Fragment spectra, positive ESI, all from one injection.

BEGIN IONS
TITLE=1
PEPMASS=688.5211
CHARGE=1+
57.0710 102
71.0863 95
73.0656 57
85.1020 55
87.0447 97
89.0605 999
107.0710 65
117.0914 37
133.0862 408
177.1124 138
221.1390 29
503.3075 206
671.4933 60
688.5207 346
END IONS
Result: Level 3: related to the [M+NH4]+ ion of Polidocanol, CCCCCCCCCCCCOCCOCCOCCOCCOCCOCCOCCOCCOCCO, with +C4H8O2 (+88.0524 Da). Likely C34H70O12, observed as [M+NH4]+. Treat the relationship as a lead only. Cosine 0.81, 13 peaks. RT 5.3 min.
Fragment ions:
- 688.5207 C34H74NO12+ (precursor)
- 671.4933 C34H71O12+ loss of NH3
- 503.3075 C22H47O12+
- 221.1390 C10H21O5+
- 177.1124 C8H17O4+
- 133.0862 C6H13O3+
- 117.0914 C6H13O2+
- 107.0710 C4H11O3+
- 89.0605 C4H9O2+
- 87.0447 C4H7O2+
- 85.1020 C6H13+
- 73.0656 C4H9O+
- 71.0863 C5H11+
- 57.0710 C4H9+

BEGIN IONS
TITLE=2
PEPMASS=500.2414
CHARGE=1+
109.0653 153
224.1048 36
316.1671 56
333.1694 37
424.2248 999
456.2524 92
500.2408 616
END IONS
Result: Ion formula C29H35NNaO5+; adduct and structure open. Another ion of the same compound would help confirm this. RT 5.3 min.
Fragment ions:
- 500.2408 C29H35NNaO5+ (precursor)
- 456.2524 C28H35NNaO3+ loss of CO2
- 424.2248 C27H31NNaO2+ loss of C2H4O3
- 316.1671 C20H23NNaO+
- 109.0653 C7H9O+

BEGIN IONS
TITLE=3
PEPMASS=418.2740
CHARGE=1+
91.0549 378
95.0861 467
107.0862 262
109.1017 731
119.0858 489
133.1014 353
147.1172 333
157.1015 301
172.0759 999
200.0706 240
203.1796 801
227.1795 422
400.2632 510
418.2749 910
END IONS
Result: Formula only (level 4): ion C28H36NO2+; adduct uncertain. RT 5.4 min.
Fragment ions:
- 418.2749 C28H36NO2+ (precursor)
- 400.2632 C28H34NO+ loss of H2O
- 227.1795 C17H23+
- 203.1796 C15H23+
- 200.0706 C12H10NO2+
- 172.0759 C11H10NO+
- 157.1015 C12H13+
- 147.1172 C11H15+
- 133.1014 C10H13+
- 119.0858 C9H11+
- 109.1017 C8H13+
- 107.0862 C8H11+
- 95.0861 C7H11+
- 91.0549 C7H7+

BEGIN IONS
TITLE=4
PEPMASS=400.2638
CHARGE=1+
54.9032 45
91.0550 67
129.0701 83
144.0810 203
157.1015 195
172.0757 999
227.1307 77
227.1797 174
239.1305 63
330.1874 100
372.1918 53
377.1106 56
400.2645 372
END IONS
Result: Level 4: C28H34NO+. May be an in-source fragment of scan 3. RT 5.4 min.
Fragment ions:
- 400.2645 C28H34NO+ (precursor)
- 330.1874 C23H24NO+ loss of C5H10
- 227.1797 C17H23+
- 172.0757 C11H10NO+
- 157.1015 C12H13+
- 144.0810 C10H10N+
- 129.0701 C10H9+
- 91.0550 C7H7+

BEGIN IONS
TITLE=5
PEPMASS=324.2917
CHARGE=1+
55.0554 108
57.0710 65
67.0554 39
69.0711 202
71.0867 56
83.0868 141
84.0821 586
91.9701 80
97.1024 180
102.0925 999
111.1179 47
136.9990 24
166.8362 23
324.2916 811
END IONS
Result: No annotation. RT 5.5 min.

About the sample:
Sample origin: Solanum tuberosum
Acquired on: Orbitrap
Study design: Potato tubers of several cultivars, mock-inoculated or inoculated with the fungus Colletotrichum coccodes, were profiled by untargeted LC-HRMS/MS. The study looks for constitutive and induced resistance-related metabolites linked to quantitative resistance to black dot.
Material: tuber skin (periderm)
Extract: methanol with 1% acetic acid
Tags: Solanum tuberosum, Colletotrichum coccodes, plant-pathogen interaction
